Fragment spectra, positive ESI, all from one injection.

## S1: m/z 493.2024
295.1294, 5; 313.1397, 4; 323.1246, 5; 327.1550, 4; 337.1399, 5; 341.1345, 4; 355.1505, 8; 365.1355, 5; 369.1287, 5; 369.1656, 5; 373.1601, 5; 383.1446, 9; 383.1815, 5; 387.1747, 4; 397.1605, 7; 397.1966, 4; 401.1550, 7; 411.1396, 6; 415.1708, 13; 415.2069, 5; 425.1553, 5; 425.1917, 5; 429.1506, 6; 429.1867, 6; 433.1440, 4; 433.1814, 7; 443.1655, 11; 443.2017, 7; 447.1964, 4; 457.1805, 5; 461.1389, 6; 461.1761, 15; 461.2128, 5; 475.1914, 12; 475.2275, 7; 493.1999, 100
Best ion formula, uncertain: C25H33O10+. Eluted at 6.7 min.
Assigned peaks: m/z 295.1294 C19H19O3+ loss of C6H14O7; m/z 313.1397 C19H21O4+ loss of C6H12O6; m/z 327.1550 C20H23O4+ loss of C5H10O6; m/z 341.1345 C20H21O5+ loss of C5H12O5; m/z 355.1505 C21H23O5+ loss of C4H10O5; m/z 369.1656 C22H25O5+ loss of C3H8O5; m/z 373.1601 C21H25O6+ loss of C4H8O4; m/z 383.1446 C22H23O6+ loss of C3H10O4; m/z 383.1815 C23H27O5+ loss of C2H6O5; m/z 387.1747 C22H27O6+ loss of C3H6O4; m/z 397.1605 C23H25O6+ loss of C2H8O4; m/z 397.1966 C24H29O5+ loss of CH4O5; m/z 401.1550 C22H25O7+ loss of C3H8O3; m/z 411.1396 C23H23O7+ loss of C2H10O3; m/z 415.1708 C23H27O7+ loss of C2H6O3; m/z 415.2069 C24H31O6+ loss of CH2O4; m/z 425.1553 C24H25O7+ loss of CH8O3; m/z 429.1506 C23H25O8+ loss of C2H8O2; m/z 429.1867 C24H29O7+ loss of CH2O2 + H2O; m/z 433.1440 C22H25O9+ loss of C3H8O; m/z 433.1814 C23H29O8+ loss of C2H4O2; m/z 443.1655 C24H27O8+ loss of CH6O2; m/z 447.1964 C24H31O8+ loss of CH2O2; m/z 457.1805 C25H29O8+ loss of 2 H2O; m/z 461.1761 C24H29O9+ loss of CH4O; m/z 475.1914 C25H31O9+ loss of H2O; m/z 493.1999 precursor

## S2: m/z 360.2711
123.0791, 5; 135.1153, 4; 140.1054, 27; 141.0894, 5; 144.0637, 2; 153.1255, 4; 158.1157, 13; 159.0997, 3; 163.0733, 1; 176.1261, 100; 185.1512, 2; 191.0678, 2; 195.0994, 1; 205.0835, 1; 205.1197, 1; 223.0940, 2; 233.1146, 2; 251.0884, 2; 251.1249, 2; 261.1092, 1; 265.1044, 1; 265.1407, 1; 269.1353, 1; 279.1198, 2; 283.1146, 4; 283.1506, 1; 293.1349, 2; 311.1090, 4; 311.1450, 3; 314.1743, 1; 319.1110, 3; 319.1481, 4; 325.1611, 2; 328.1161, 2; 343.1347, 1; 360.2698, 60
Likely formula C19H37NO5 ([M+H]+, ion C19H38NO5+). Eluted at 6.7 min.
Assigned peaks: m/z 123.0791 C8H11O+; m/z 140.1054 C8H14NO+; m/z 141.0894 C8H13O2+; m/z 153.1255 C10H17O+; m/z 158.1157 C8H16NO2+; m/z 176.1261 C8H18NO3+ loss of C11H20O2; m/z 360.2698 precursor

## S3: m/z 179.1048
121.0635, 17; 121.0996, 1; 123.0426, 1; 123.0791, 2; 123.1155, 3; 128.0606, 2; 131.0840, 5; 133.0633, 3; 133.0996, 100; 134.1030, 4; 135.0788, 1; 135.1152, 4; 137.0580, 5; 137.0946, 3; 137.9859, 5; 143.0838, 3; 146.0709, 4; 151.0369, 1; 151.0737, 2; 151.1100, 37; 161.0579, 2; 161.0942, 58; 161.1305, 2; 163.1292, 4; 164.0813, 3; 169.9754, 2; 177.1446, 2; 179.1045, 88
Likely formula C11H14O2 ([M+H]+, ion C11H15O2+). Eluted at 6.7 min.
Assigned peaks: m/z 121.0635 C8H9O+ loss of C3H6O; m/z 131.0840 C10H11+ loss of CH4O2; m/z 133.0996 C10H13+ loss of CH2O2; m/z 135.1152 C10H15+ loss of CO2; m/z 137.0580 C8H9O2+ loss of C3H6; m/z 151.1100 C10H15O+ loss of CO; m/z 161.0942 C11H13O+ loss of H2O; m/z 179.1045 precursor

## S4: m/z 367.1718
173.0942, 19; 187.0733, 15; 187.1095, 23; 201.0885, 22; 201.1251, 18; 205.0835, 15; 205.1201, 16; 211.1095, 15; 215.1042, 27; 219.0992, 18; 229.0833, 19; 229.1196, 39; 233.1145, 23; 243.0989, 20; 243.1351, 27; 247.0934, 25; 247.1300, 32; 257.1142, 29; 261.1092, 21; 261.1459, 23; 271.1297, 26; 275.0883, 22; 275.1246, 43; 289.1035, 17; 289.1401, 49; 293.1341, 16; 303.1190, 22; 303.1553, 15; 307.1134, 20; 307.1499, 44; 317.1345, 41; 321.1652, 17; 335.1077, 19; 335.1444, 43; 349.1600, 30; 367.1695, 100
Ion formula C19H27O7+; adduct and structure open. Eluted at 6.7 min.
Assigned peaks: m/z 173.0942 C12H13O+ loss of C7H14O6; m/z 187.0733 C12H11O2+ loss of C7H16O5; m/z 187.1095 C13H15O+ loss of C6H12O6; m/z 201.0885 C13H13O2+ loss of C6H14O5; m/z 201.1251 C14H17O+ loss of C5H10O6; m/z 205.0835 C12H13O3+ loss of C7H14O4; m/z 205.1201 C13H17O2+ loss of C6H10O5; m/z 215.1042 C14H15O2+ loss of C5H12O5; m/z 219.0992 C13H15O3+ loss of C6H12O4; m/z 229.1196 C15H17O2+ loss of C4H10O5; m/z 233.1145 C14H17O3+ loss of C5H10O4; m/z 243.1351 C16H19O2+ loss of C3H8O5; m/z 247.0934 C14H15O4+ loss of C5H12O3; m/z 247.1300 C15H19O3+ loss of C4H8O4; m/z 257.1142 C16H17O3+ loss of C3H10O4; m/z 261.1092 C15H17O4+ loss of C4H10O3; m/z 261.1459 C16H21O3+ loss of C3H6O4; m/z 271.1297 C17H19O3+ loss of C2H8O4; m/z 275.1246 C16H19O4+ loss of C3H8O3; m/z 289.1035 C16H17O5+ loss of C3H10O2; m/z 289.1401 C17H21O4+ loss of C2H6O3; m/z 293.1341 C16H21O5+ loss of C3H6O2; m/z 303.1190 C17H19O5+ loss of C2H8O2; m/z 303.1553 C18H23O4+ loss of CH2O2 + H2O; m/z 307.1134 C16H19O6+ loss of C3H8O; m/z 307.1499 C17H23O5+ loss of C2H4O2; m/z 317.1345 C18H21O5+ loss of CH6O2; m/z 321.1652 C18H25O5+ loss of CH2O2; m/z 335.1444 C18H23O6+ loss of CH4O; m/z 349.1600 C19H25O6+ loss of H2O; m/z 367.1695 precursor

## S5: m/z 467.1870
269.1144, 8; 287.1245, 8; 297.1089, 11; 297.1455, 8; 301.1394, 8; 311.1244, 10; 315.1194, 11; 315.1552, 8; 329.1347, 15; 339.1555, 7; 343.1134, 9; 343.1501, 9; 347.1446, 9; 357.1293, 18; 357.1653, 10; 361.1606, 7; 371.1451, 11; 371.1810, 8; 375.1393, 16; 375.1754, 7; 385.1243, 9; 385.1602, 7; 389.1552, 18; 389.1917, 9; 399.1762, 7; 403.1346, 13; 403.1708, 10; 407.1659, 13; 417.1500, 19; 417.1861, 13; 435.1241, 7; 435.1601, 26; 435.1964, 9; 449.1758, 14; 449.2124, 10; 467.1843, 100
Ion formula C23H31O10+; adduct and structure open. Eluted at 6.7 min.
Assigned peaks: m/z 269.1144 C17H17O3+ loss of C6H14O7; m/z 287.1245 C17H19O4+ loss of C6H12O6; m/z 297.1455 C19H21O3+ loss of C4H10O7; m/z 301.1394 C18H21O4+ loss of C5H10O6; m/z 315.1194 C18H19O5+ loss of C5H12O5; m/z 315.1552 C19H23O4+ loss of C4H8O6; m/z 329.1347 C19H21O5+ loss of C4H10O5; m/z 339.1555 C21H23O4+ loss of C2H8O6; m/z 343.1501 C20H23O5+ loss of C3H8O5; m/z 347.1446 C19H23O6+ loss of C4H8O4; m/z 357.1293 C20H21O6+ loss of C3H10O4; m/z 357.1653 C21H25O5+ loss of C2H6O5; m/z 361.1606 C20H25O6+ loss of C3H6O4; m/z 371.1451 C21H23O6+ loss of C2H8O4; m/z 371.1810 C22H27O5+ loss of CH4O5; m/z 375.1393 C20H23O7+ loss of C3H8O3; m/z 375.1754 C21H27O6+ loss of C2H4O4; m/z 385.1243 C21H21O7+ loss of C2H10O3; m/z 385.1602 C22H25O6+ loss of CH6O4; m/z 389.1552 C21H25O7+ loss of C2H6O3; m/z 389.1917 C22H29O6+ loss of CH2O4; m/z 403.1346 C21H23O8+ loss of C2H8O2; m/z 403.1708 C22H27O7+ loss of CH2O2 + H2O; m/z 407.1659 C21H27O8+ loss of C2H4O2; m/z 417.1500 C22H25O8+ loss of CH6O2; m/z 435.1601 C22H27O9+ loss of CH4O; m/z 449.1758 C23H29O9+ loss of H2O; m/z 467.1843 precursor

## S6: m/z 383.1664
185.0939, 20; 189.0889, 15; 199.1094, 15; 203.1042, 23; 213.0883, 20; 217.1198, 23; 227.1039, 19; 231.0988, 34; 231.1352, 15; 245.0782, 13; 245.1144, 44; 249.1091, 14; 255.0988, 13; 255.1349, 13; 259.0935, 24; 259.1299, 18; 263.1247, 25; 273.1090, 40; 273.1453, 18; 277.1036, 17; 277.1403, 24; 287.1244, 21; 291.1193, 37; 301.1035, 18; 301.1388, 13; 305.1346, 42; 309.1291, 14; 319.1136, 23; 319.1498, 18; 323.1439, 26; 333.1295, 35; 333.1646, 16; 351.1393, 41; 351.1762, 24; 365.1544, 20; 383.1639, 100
Likely formula C19H26O8 ([M+H]+, ion C19H27O8+). Eluted at 6.7 min.
Assigned peaks: m/z 185.0939 C13H13O+ loss of C6H14O7; m/z 189.0889 C12H13O2+ loss of C7H14O6; m/z 199.1094 C14H15O+ loss of C5H12O7; m/z 203.1042 C13H15O2+ loss of C6H12O6; m/z 217.1198 C14H17O2+ loss of C5H10O6; m/z 231.0988 C14H15O3+ loss of C5H12O5; m/z 231.1352 C15H19O2+ loss of C4H8O6; m/z 245.1144 C15H17O3+ loss of C4H10O5; m/z 249.1091 C14H17O4+ loss of C5H10O4; m/z 255.0988 C16H15O3+ loss of C3H12O5; m/z 255.1349 C17H19O2+ loss of C2H8O6; m/z 259.1299 C16H19O3+ loss of C3H8O5; m/z 263.1247 C15H19O4+ loss of C4H8O4; m/z 273.1090 C16H17O4+ loss of C3H10O4; m/z 273.1453 C17H21O3+ loss of C2H6O5; m/z 277.1036 C15H17O5+ loss of C4H10O3; m/z 277.1403 C16H21O4+ loss of C3H6O4; m/z 287.1244 C17H19O4+ loss of C2H8O4; m/z 291.1193 C16H19O5+ loss of C3H8O3; m/z 301.1035 C17H17O5+ loss of C2H10O3; m/z 305.1346 C17H21O5+ loss of C2H6O3; m/z 309.1291 C16H21O6+ loss of C3H6O2; m/z 319.1136 C17H19O6+ loss of C2H8O2; m/z 319.1498 C18H23O5+ loss of CH2O2 + H2O; m/z 333.1295 C18H21O6+ loss of CH6O2; m/z 351.1393 C18H23O7+ loss of CH4O; m/z 365.1544 C19H25O7+ loss of H2O; m/z 383.1639 precursor

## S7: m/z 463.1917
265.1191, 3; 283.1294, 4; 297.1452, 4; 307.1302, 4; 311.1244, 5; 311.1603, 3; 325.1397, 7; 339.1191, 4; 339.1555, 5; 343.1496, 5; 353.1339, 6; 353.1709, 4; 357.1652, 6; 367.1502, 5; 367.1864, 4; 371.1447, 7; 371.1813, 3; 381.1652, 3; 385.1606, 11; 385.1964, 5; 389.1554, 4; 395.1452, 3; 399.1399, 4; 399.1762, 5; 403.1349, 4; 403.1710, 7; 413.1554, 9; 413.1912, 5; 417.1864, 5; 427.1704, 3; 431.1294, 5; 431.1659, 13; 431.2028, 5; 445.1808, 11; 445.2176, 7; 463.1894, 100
Likely formula C24H30O9 ([M+H]+, ion C24H31O9+). Eluted at 6.7 min.
Assigned peaks: m/z 265.1191 C18H17O2+ loss of C6H14O7; m/z 283.1294 C18H19O3+ loss of C6H12O6; m/z 297.1452 C19H21O3+ loss of C5H10O6; m/z 311.1244 C19H19O4+ loss of C5H12O5; m/z 311.1603 C20H23O3+ loss of C4H8O6; m/z 325.1397 C20H21O4+ loss of C4H10O5; m/z 339.1555 C21H23O4+ loss of C3H8O5; m/z 343.1496 C20H23O5+ loss of C4H8O4; m/z 353.1339 C21H21O5+ loss of C3H10O4; m/z 353.1709 C22H25O4+ loss of C2H6O5; m/z 357.1652 C21H25O5+ loss of C3H6O4; m/z 367.1502 C22H23O5+ loss of C2H8O4; m/z 367.1864 C23H27O4+ loss of CH4O5; m/z 371.1447 C21H23O6+ loss of C3H8O3; m/z 371.1813 C22H27O5+ loss of C2H4O4; m/z 381.1652 C23H25O5+ loss of CH6O4; m/z 385.1606 C22H25O6+ loss of C2H6O3; m/z 385.1964 C23H29O5+ loss of CH2O4; m/z 389.1554 C21H25O7+ loss of C3H6O2; m/z 395.1452 C23H23O6+ loss of CH8O3; m/z 399.1399 C22H23O7+ loss of C2H8O2; m/z 399.1762 C23H27O6+ loss of CH2O2 + H2O; m/z 403.1349 C21H23O8+ loss of C3H8O; m/z 403.1710 C22H27O7+ loss of C2H4O2; m/z 413.1554 C23H25O7+ loss of CH6O2; m/z 417.1864 C23H29O7+ loss of CH2O2; m/z 427.1704 C24H27O7+ loss of 2 H2O; m/z 431.1659 C23H27O8+ loss of CH4O; m/z 445.1808 C24H29O8+ loss of H2O; m/z 463.1894 precursor

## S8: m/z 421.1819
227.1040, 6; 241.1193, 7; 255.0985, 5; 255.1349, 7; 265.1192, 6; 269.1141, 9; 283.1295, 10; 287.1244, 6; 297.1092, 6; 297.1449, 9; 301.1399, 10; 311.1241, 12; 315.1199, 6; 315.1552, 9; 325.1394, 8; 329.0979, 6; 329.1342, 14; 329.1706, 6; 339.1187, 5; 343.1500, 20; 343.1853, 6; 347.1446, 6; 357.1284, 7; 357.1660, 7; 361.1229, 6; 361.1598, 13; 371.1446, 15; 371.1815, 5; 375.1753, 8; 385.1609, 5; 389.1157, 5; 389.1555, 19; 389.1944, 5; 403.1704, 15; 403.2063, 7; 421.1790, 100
Ion formula C22H29O8+; adduct and structure open. Eluted at 6.7 min.
Assigned peaks: m/z 227.1040 C15H15O2+ loss of C7H14O6; m/z 241.1193 C16H17O2+ loss of C6H12O6; m/z 255.0985 C16H15O3+ loss of C6H14O5; m/z 255.1349 C17H19O2+ loss of C5H10O6; m/z 269.1141 C17H17O3+ loss of C5H12O5; m/z 283.1295 C18H19O3+ loss of C4H10O5; m/z 287.1244 C17H19O4+ loss of C5H10O4; m/z 297.1449 C19H21O3+ loss of C3H8O5; m/z 301.1399 C18H21O4+ loss of C4H8O4; m/z 311.1241 C19H19O4+ loss of C3H10O4; m/z 315.1199 C18H19O5+ loss of C4H10O3; m/z 315.1552 C19H23O4+ loss of C3H6O4; m/z 325.1394 C20H21O4+ loss of C2H8O4; m/z 329.1342 C19H21O5+ loss of C3H8O3; m/z 329.1706 C20H25O4+ loss of C2H4O4; m/z 339.1187 C20H19O5+ loss of C2H10O3; m/z 343.1500 C20H23O5+ loss of C2H6O3; m/z 343.1853 C21H27O4+ loss of CH2O4; m/z 347.1446 C19H23O6+ loss of C3H6O2; m/z 357.1284 C20H21O6+ loss of C2H8O2; m/z 357.1660 C21H25O5+ loss of CH2O2 + H2O; m/z 361.1229 C19H21O7+ loss of C3H8O; m/z 361.1598 C20H25O6+ loss of C2H4O2; m/z 371.1446 C21H23O6+ loss of CH6O2; m/z 375.1753 C21H27O6+ loss of CH2O2; m/z 385.1609 C22H25O6+ loss of 2 H2O; m/z 389.1555 C21H25O7+ loss of CH4O; m/z 403.1704 C22H27O7+ loss of H2O; m/z 421.1790 precursor

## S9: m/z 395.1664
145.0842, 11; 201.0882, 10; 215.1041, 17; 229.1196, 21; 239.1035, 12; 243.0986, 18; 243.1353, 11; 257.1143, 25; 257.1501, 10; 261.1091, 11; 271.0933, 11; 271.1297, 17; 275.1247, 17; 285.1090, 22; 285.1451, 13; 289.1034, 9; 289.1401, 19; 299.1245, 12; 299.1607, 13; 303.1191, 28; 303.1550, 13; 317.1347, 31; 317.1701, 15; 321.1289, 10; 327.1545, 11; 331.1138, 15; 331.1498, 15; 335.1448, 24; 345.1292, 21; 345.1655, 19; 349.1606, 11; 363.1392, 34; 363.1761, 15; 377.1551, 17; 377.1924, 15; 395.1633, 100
Ion formula C20H27O8+; adduct and structure open. Eluted at 6.8 min.
Assigned peaks: m/z 145.0842 C7H13O3+; m/z 201.0882 C13H13O2+ loss of C7H14O6; m/z 215.1041 C14H15O2+ loss of C6H12O6; m/z 229.1196 C15H17O2+ loss of C5H10O6; m/z 243.0986 C15H15O3+ loss of C5H12O5; m/z 243.1353 C16H19O2+ loss of C4H8O6; m/z 257.1143 C16H17O3+ loss of C4H10O5; m/z 257.1501 C17H21O2+ loss of C3H6O6; m/z 261.1091 C15H17O4+ loss of C5H10O4; m/z 271.1297 C17H19O3+ loss of C3H8O5; m/z 275.1247 C16H19O4+ loss of C4H8O4; m/z 285.1090 C17H17O4+ loss of C3H10O4; m/z 285.1451 C18H21O3+ loss of C2H6O5; m/z 289.1034 C16H17O5+ loss of C4H10O3; m/z 289.1401 C17H21O4+ loss of C3H6O4; m/z 299.1245 C18H19O4+ loss of C2H8O4; m/z 299.1607 C19H23O3+ loss of CH4O5; m/z 303.1191 C17H19O5+ loss of C3H8O3; m/z 303.1550 C18H23O4+ loss of C2H4O4; m/z 317.1347 C18H21O5+ loss of C2H6O3; m/z 317.1701 C19H25O4+ loss of CH2O4; m/z 321.1289 C17H21O6+ loss of C3H6O2; m/z 331.1138 C18H19O6+ loss of C2H8O2; m/z 331.1498 C19H23O5+ loss of CH2O2 + H2O; m/z 335.1448 C18H23O6+ loss of C2H4O2; m/z 345.1292 C19H21O6+ loss of CH6O2; m/z 349.1606 C19H25O6+ loss of CH2O2; m/z 363.1392 C19H23O7+ loss of CH4O; m/z 377.1551 C20H25O7+ loss of H2O; m/z 395.1633 precursor

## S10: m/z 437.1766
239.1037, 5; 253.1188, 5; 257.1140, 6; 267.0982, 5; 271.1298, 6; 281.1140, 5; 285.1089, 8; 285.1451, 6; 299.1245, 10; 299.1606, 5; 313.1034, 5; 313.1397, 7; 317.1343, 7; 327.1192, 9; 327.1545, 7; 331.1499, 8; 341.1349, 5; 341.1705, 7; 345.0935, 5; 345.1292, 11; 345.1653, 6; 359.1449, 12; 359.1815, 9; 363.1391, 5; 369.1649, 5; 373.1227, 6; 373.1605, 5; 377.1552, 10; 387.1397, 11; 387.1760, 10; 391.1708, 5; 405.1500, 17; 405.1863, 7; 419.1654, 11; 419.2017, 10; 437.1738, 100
Ion formula C22H29O9+; adduct and structure open. Eluted at 6.8 min.
Assigned peaks: m/z 239.1037 C16H15O2+ loss of C6H14O7; m/z 253.1188 C17H17O2+ loss of C5H12O7; m/z 257.1140 C16H17O3+ loss of C6H12O6; m/z 271.1298 C17H19O3+ loss of C5H10O6; m/z 285.1089 C17H17O4+ loss of C5H12O5; m/z 285.1451 C18H21O3+ loss of C4H8O6; m/z 299.1245 C18H19O4+ loss of C4H10O5; m/z 299.1606 C19H23O3+ loss of C3H6O6; m/z 313.1397 C19H21O4+ loss of C3H8O5; m/z 317.1343 C18H21O5+ loss of C4H8O4; m/z 327.1192 C19H19O5+ loss of C3H10O4; m/z 327.1545 C20H23O4+ loss of C2H6O5; m/z 331.1499 C19H23O5+ loss of C3H6O4; m/z 341.1349 C20H21O5+ loss of C2H8O4; m/z 341.1705 C21H25O4+ loss of CH4O5; m/z 345.1292 C19H21O6+ loss of C3H8O3; m/z 345.1653 C20H25O5+ loss of C2H4O4; m/z 359.1449 C20H23O6+ loss of C2H6O3; m/z 359.1815 C21H27O5+ loss of CH2O4; m/z 363.1391 C19H23O7+ loss of C3H6O2; m/z 373.1227 C20H21O7+ loss of C2H8O2; m/z 373.1605 C21H25O6+ loss of CH2O2 + H2O; m/z 377.1552 C20H25O7+ loss of C2H4O2; m/z 387.1397 C21H23O7+ loss of CH6O2; m/z 391.1708 C21H27O7+ loss of CH2O2; m/z 405.1500 C21H25O8+ loss of CH4O; m/z 419.1654 C22H27O8+ loss of H2O; m/z 437.1738 precursor

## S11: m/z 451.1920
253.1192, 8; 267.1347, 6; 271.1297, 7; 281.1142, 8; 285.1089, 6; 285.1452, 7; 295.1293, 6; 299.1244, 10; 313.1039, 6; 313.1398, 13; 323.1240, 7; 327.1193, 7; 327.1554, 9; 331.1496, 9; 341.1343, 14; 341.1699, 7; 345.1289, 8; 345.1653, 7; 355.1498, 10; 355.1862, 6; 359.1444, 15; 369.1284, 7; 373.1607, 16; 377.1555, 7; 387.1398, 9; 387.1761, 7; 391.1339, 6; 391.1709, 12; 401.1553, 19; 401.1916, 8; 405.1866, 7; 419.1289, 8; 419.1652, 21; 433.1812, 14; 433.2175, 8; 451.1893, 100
Ion formula C23H31O9+; adduct and structure open. Eluted at 6.8 min.
Assigned peaks: m/z 253.1192 C17H17O2+ loss of C6H14O7; m/z 267.1347 C18H19O2+ loss of C5H12O7; m/z 271.1297 C17H19O3+ loss of C6H12O6; m/z 285.1089 C17H17O4+ loss of C6H14O5; m/z 285.1452 C18H21O3+ loss of C5H10O6; m/z 299.1244 C18H19O4+ loss of C5H12O5; m/z 313.1398 C19H21O4+ loss of C4H10O5; m/z 323.1240 C20H19O4+ loss of C3H12O5; m/z 327.1554 C20H23O4+ loss of C3H8O5; m/z 331.1496 C19H23O5+ loss of C4H8O4; m/z 341.1343 C20H21O5+ loss of C3H10O4; m/z 341.1699 C21H25O4+ loss of C2H6O5; m/z 345.1289 C19H21O6+ loss of C4H10O3; m/z 345.1653 C20H25O5+ loss of C3H6O4; m/z 355.1498 C21H23O5+ loss of C2H8O4; m/z 355.1862 C22H27O4+ loss of CH4O5; m/z 359.1444 C20H23O6+ loss of C3H8O3; m/z 369.1284 C21H21O6+ loss of C2H10O3; m/z 373.1607 C21H25O6+ loss of C2H6O3; m/z 377.1555 C20H25O7+ loss of C3H6O2; m/z 387.1398 C21H23O7+ loss of C2H8O2; m/z 387.1761 C22H27O6+ loss of CH2O2 + H2O; m/z 391.1339 C20H23O8+ loss of C3H8O; m/z 391.1709 C21H27O7+ loss of C2H4O2; m/z 401.1553 C22H25O7+ loss of CH6O2; m/z 405.1866 C22H29O7+ loss of CH2O2; m/z 419.1652 C22H27O8+ loss of CH4O; m/z 433.1812 C23H29O8+ loss of H2O; m/z 451.1893 precursor

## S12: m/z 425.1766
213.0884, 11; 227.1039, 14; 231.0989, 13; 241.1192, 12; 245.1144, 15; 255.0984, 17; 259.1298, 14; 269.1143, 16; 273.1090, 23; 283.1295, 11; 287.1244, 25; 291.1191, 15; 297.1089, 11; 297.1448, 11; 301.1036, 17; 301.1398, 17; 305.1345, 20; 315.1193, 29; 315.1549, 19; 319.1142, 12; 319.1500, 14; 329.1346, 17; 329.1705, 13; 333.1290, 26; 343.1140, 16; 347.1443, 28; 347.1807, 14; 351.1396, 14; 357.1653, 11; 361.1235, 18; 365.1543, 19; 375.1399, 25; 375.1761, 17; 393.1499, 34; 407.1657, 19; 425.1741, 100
Likely formula C21H28O9 ([M+H]+, ion C21H29O9+). Eluted at 6.8 min.
Assigned peaks: m/z 213.0884 C14H13O2+; m/z 227.1039 C15H15O2+ loss of C6H14O7; m/z 231.0989 C14H15O3+ loss of C7H14O6; m/z 241.1192 C16H17O2+ loss of C5H12O7; m/z 245.1144 C15H17O3+ loss of C6H12O6; m/z 259.1298 C16H19O3+ loss of C5H10O6; m/z 273.1090 C16H17O4+ loss of C5H12O5; m/z 283.1295 C18H19O3+ loss of C3H10O6; m/z 287.1244 C17H19O4+ loss of C4H10O5; m/z 291.1191 C16H19O5+ loss of C5H10O4; m/z 297.1089 C18H17O4+ loss of C3H12O5; m/z 297.1448 C19H21O3+ loss of C2H8O6; m/z 301.1398 C18H21O4+ loss of C3H8O5; m/z 305.1345 C17H21O5+ loss of C4H8O4; m/z 315.1193 C18H19O5+ loss of C3H10O4; m/z 315.1549 C19H23O4+ loss of C2H6O5; m/z 319.1142 C17H19O6+ loss of C4H10O3; m/z 319.1500 C18H23O5+ loss of C3H6O4; m/z 329.1346 C19H21O5+ loss of C2H8O4; m/z 329.1705 C20H25O4+ loss of CH4O5; m/z 333.1290 C18H21O6+ loss of C3H8O3; m/z 343.1140 C19H19O6+ loss of C2H10O3; m/z 347.1443 C19H23O6+ loss of C2H6O3; m/z 347.1807 C20H27O5+ loss of CH2O4; m/z 351.1396 C18H23O7+ loss of C3H6O2; m/z 361.1235 C19H21O7+ loss of C2H8O2; m/z 365.1543 C19H25O7+ loss of C2H4O2; m/z 375.1399 C20H23O7+ loss of CH6O2; m/z 393.1499 C20H25O8+ loss of CH4O; m/z 407.1657 C21H27O8+ loss of H2O; m/z 425.1741 precursor

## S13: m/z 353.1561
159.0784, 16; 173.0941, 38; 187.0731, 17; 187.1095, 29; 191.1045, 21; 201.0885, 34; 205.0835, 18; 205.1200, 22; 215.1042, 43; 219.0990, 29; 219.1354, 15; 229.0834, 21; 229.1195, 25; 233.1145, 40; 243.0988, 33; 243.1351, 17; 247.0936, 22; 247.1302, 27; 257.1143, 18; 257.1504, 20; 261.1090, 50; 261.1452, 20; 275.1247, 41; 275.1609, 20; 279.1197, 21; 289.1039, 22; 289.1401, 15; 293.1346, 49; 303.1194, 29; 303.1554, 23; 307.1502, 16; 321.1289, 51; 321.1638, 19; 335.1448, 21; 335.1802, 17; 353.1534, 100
Likely formula C18H24O7 ([M+H]+, ion C18H25O7+). Eluted at 6.8 min.
Assigned peaks: m/z 159.0784 C11H11O+ loss of C7H14O6; m/z 173.0941 C12H13O+ loss of C6H12O6; m/z 187.0731 C12H11O2+ loss of C6H14O5; m/z 187.1095 C13H15O+ loss of C5H10O6; m/z 191.1045 C12H15O2+ loss of C6H10O5; m/z 201.0885 C13H13O2+ loss of C5H12O5; m/z 205.0835 C12H13O3+ loss of C6H12O4; m/z 205.1200 C13H17O2+ loss of C5H8O5; m/z 215.1042 C14H15O2+ loss of C4H10O5; m/z 219.0990 C13H15O3+ loss of C5H10O4; m/z 219.1354 C14H19O2+ loss of C4H6O5; m/z 229.1195 C15H17O2+ loss of C3H8O5; m/z 233.1145 C14H17O3+ loss of C4H8O4; m/z 243.0988 C15H15O3+ loss of C3H10O4; m/z 243.1351 C16H19O2+ loss of C2H6O5; m/z 247.0936 C14H15O4+ loss of C4H10O3; m/z 247.1302 C15H19O3+ loss of C3H6O4; m/z 257.1143 C16H17O3+ loss of C2H8O4; m/z 257.1504 C17H21O2+ loss of CH4O5; m/z 261.1090 C15H17O4+ loss of C3H8O3; m/z 261.1452 C16H21O3+ loss of C2H4O4; m/z 275.1247 C16H19O4+ loss of C2H6O3; m/z 275.1609 C17H23O3+ loss of CH2O4; m/z 279.1197 C15H19O5+ loss of C3H6O2; m/z 289.1039 C16H17O5+ loss of C2H8O2; m/z 289.1401 C17H21O4+ loss of CH2O2 + H2O; m/z 293.1346 C16H21O5+ loss of C2H4O2; m/z 303.1194 C17H19O5+ loss of CH6O2; m/z 307.1502 C17H23O5+ loss of CH2O2; m/z 321.1289 C17H21O6+ loss of CH4O; m/z 335.1448 C18H23O6+ loss of H2O; m/z 353.1534 precursor

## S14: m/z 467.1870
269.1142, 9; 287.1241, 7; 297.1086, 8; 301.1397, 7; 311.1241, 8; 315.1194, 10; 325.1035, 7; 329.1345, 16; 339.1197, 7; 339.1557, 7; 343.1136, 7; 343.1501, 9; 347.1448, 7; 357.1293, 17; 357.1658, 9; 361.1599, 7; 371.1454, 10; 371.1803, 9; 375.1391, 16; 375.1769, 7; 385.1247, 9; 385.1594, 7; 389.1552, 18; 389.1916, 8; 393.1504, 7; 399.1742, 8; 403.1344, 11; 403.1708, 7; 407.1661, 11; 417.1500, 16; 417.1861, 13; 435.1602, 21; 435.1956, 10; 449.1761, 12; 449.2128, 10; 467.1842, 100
Ion formula C23H31O10+; adduct and structure open. Eluted at 6.8 min.
Assigned peaks: m/z 269.1142 C17H17O3+ loss of C6H14O7; m/z 287.1241 C17H19O4+ loss of C6H12O6; m/z 301.1397 C18H21O4+ loss of C5H10O6; m/z 315.1194 C18H19O5+ loss of C5H12O5; m/z 329.1345 C19H21O5+ loss of C4H10O5; m/z 339.1197 C20H19O5+ loss of C3H12O5; m/z 339.1557 C21H23O4+ loss of C2H8O6; m/z 343.1501 C20H23O5+ loss of C3H8O5; m/z 347.1448 C19H23O6+ loss of C4H8O4; m/z 357.1293 C20H21O6+ loss of C3H10O4; m/z 357.1658 C21H25O5+ loss of C2H6O5; m/z 361.1599 C20H25O6+ loss of C3H6O4; m/z 371.1454 C21H23O6+ loss of C2H8O4; m/z 371.1803 C22H27O5+ loss of CH4O5; m/z 375.1391 C20H23O7+ loss of C3H8O3; m/z 375.1769 C21H27O6+ loss of C2H4O4; m/z 385.1247 C21H21O7+ loss of C2H10O3; m/z 385.1594 C22H25O6+ loss of CH6O4; m/z 389.1552 C21H25O7+ loss of C2H6O3; m/z 389.1916 C22H29O6+ loss of CH2O4; m/z 393.1504 C20H25O8+ loss of C3H6O2; m/z 403.1344 C21H23O8+ loss of C2H8O2; m/z 403.1708 C22H27O7+ loss of CH2O2 + H2O; m/z 407.1661 C21H27O8+ loss of C2H4O2; m/z 417.1500 C22H25O8+ loss of CH6O2; m/z 435.1602 C22H27O9+ loss of CH4O; m/z 449.1761 C23H29O9+ loss of H2O; m/z 467.1842 precursor

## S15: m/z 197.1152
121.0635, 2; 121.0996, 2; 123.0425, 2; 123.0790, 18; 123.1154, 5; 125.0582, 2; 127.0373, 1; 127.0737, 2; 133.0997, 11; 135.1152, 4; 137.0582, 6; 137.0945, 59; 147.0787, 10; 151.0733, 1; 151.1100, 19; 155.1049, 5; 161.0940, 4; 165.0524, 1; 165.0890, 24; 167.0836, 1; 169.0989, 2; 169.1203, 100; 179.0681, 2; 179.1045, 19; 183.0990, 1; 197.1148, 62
Ion formula C11H17O3+; adduct and structure open. Eluted at 6.8 min.
Assigned peaks: m/z 123.0790 C8H11O+ loss of C3H6O2; m/z 123.1154 C9H15+ loss of C2H2O3; m/z 133.0997 C10H13+ loss of CH2O2 + H2O; m/z 135.1152 C10H15+ loss of CH2O3; m/z 137.0582 C8H9O2+ loss of C3H8O; m/z 137.0945 C9H13O+ loss of C2H4O2; m/z 147.0787 C10H11O+ loss of CH6O2; m/z 151.1100 C10H15O+ loss of CH2O2; m/z 155.1049 C9H15O2+ loss of C2H2O; m/z 161.0940 C11H13O+ loss of 2 H2O; m/z 165.0890 C10H13O2+ loss of CH4O; m/z 169.1203 C10H17O2+ loss of CO; m/z 179.1045 C11H15O2+ loss of H2O; m/z 197.1148 precursor

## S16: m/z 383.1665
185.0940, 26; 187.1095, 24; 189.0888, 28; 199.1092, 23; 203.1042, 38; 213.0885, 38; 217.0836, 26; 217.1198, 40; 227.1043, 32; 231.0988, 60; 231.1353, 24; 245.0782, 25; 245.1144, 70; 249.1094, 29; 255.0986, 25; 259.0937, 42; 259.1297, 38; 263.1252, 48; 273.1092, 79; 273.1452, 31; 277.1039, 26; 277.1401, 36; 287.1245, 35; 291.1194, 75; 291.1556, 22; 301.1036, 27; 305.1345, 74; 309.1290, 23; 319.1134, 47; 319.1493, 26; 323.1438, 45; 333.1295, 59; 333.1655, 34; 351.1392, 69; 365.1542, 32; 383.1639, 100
Likely formula C19H26O8 ([M+H]+, ion C19H27O8+). Eluted at 6.8 min.
Assigned peaks: m/z 185.0940 C13H13O+ loss of C6H14O7; m/z 187.1095 C13H15O+ loss of C6H12O7; m/z 189.0888 C12H13O2+ loss of C7H14O6; m/z 199.1092 C14H15O+ loss of C5H12O7; m/z 203.1042 C13H15O2+ loss of C6H12O6; m/z 217.0836 C13H13O3+ loss of C6H14O5; m/z 217.1198 C14H17O2+ loss of C5H10O6; m/z 231.0988 C14H15O3+ loss of C5H12O5; m/z 231.1353 C15H19O2+ loss of C4H8O6; m/z 245.1144 C15H17O3+ loss of C4H10O5; m/z 249.1094 C14H17O4+ loss of C5H10O4; m/z 255.0986 C16H15O3+ loss of C3H12O5; m/z 259.1297 C16H19O3+ loss of C3H8O5; m/z 263.1252 C15H19O4+ loss of C4H8O4; m/z 273.1092 C16H17O4+ loss of C3H10O4; m/z 273.1452 C17H21O3+ loss of C2H6O5; m/z 277.1039 C15H17O5+ loss of C4H10O3; m/z 277.1401 C16H21O4+ loss of C3H6O4; m/z 287.1245 C17H19O4+ loss of C2H8O4; m/z 291.1194 C16H19O5+ loss of C3H8O3; m/z 291.1556 C17H23O4+ loss of C2H4O4; m/z 301.1036 C17H17O5+ loss of C2H10O3; m/z 305.1345 C17H21O5+ loss of C2H6O3; m/z 309.1290 C16H21O6+ loss of C3H6O2; m/z 319.1134 C17H19O6+ loss of C2H8O2; m/z 319.1493 C18H23O5+ loss of CH2O2 + H2O; m/z 333.1295 C18H21O6+ loss of CH6O2; m/z 351.1392 C18H23O7+ loss of CH4O; m/z 365.1542 C19H25O7+ loss of H2O; m/z 383.1639 precursor

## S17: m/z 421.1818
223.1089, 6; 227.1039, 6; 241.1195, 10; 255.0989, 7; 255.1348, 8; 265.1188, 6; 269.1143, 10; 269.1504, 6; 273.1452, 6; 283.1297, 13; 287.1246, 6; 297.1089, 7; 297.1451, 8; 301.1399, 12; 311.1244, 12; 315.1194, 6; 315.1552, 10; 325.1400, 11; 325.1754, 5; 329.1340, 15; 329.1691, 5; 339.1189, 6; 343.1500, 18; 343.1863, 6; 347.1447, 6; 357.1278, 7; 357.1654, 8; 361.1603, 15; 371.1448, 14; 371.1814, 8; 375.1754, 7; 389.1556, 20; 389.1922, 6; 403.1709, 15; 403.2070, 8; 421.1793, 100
Ion formula C22H29O8+; adduct and structure open. Eluted at 6.8 min.
Assigned peaks: m/z 223.1089 C16H15O+ loss of C6H14O7; m/z 227.1039 C15H15O2+ loss of C7H14O6; m/z 241.1195 C16H17O2+ loss of C6H12O6; m/z 255.0989 C16H15O3+ loss of C6H14O5; m/z 255.1348 C17H19O2+ loss of C5H10O6; m/z 269.1143 C17H17O3+ loss of C5H12O5; m/z 269.1504 C18H21O2+ loss of C4H8O6; m/z 273.1452 C17H21O3+ loss of C5H8O5; m/z 283.1297 C18H19O3+ loss of C4H10O5; m/z 287.1246 C17H19O4+ loss of C5H10O4; m/z 297.1451 C19H21O3+ loss of C3H8O5; m/z 301.1399 C18H21O4+ loss of C4H8O4; m/z 311.1244 C19H19O4+ loss of C3H10O4; m/z 315.1194 C18H19O5+ loss of C4H10O3; m/z 315.1552 C19H23O4+ loss of C3H6O4; m/z 325.1400 C20H21O4+ loss of C2H8O4; m/z 325.1754 C21H25O3+ loss of CH4O5; m/z 329.1340 C19H21O5+ loss of C3H8O3; m/z 339.1189 C20H19O5+ loss of C2H10O3; m/z 343.1500 C20H23O5+ loss of C2H6O3; m/z 343.1863 C21H27O4+ loss of CH2O4; m/z 347.1447 C19H23O6+ loss of C3H6O2; m/z 357.1654 C21H25O5+ loss of CH2O2 + H2O; m/z 361.1603 C20H25O6+ loss of C2H4O2; m/z 371.1448 C21H23O6+ loss of CH6O2; m/z 375.1754 C21H27O6+ loss of CH2O2; m/z 389.1556 C21H25O7+ loss of CH4O; m/z 403.1709 C22H27O7+ loss of H2O; m/z 421.1793 precursor

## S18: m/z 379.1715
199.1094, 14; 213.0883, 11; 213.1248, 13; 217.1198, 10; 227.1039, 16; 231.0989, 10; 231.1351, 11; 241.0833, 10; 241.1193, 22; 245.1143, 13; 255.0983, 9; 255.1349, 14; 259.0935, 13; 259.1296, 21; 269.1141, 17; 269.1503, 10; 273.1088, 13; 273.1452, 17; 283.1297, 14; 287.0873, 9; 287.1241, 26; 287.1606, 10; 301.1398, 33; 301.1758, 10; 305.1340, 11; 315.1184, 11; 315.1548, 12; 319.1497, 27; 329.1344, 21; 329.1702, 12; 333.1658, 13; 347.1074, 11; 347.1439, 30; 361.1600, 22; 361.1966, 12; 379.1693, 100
Ion formula C20H27O7+; adduct and structure open. Eluted at 6.8 min.
Assigned peaks: m/z 199.1094 C14H15O+ loss of C6H12O6; m/z 213.0883 C14H13O2+ loss of C6H14O5; m/z 213.1248 C15H17O+ loss of C5H10O6; m/z 217.1198 C14H17O2+ loss of C6H10O5; m/z 227.1039 C15H15O2+ loss of C5H12O5; m/z 231.0989 C14H15O3+ loss of C6H12O4; m/z 231.1351 C15H19O2+ loss of C5H8O5; m/z 241.1193 C16H17O2+ loss of C4H10O5; m/z 245.1143 C15H17O3+ loss of C5H10O4; m/z 255.1349 C17H19O2+ loss of C3H8O5; m/z 259.0935 C15H15O4+ loss of C5H12O3; m/z 259.1296 C16H19O3+ loss of C4H8O4; m/z 269.1141 C17H17O3+ loss of C3H10O4; m/z 269.1503 C18H21O2+ loss of C2H6O5; m/z 273.1088 C16H17O4+ loss of C4H10O3; m/z 273.1452 C17H21O3+ loss of C3H6O4; m/z 283.1297 C18H19O3+ loss of C2H8O4; m/z 287.1241 C17H19O4+ loss of C3H8O3; m/z 287.1606 C18H23O3+ loss of C2H4O4; m/z 301.1398 C18H21O4+ loss of C2H6O3; m/z 301.1758 C19H25O3+ loss of CH2O4; m/z 305.1340 C17H21O5+ loss of C3H6O2; m/z 315.1184 C18H19O5+ loss of C2H8O2; m/z 315.1548 C19H23O4+ loss of CH2O2 + H2O; m/z 319.1497 C18H23O5+ loss of C2H4O2; m/z 329.1344 C19H21O5+ loss of CH6O2; m/z 333.1658 C19H25O5+ loss of CH2O2; m/z 347.1439 C19H23O6+ loss of CH4O; m/z 361.1600 C20H25O6+ loss of H2O; m/z 379.1693 precursor

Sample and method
Listed for the study as a whole: Synechococcus, environmental samples
Instrument: Orbitrap Fusion
Preparation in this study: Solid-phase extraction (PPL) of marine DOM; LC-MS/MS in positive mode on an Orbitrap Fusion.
Sample metadata: material: algal extract diluted in marine DOM; method: positive mode MS2, Orbitrap Fusion
Project: DOM Interlab-LCMS 2021 - lab20
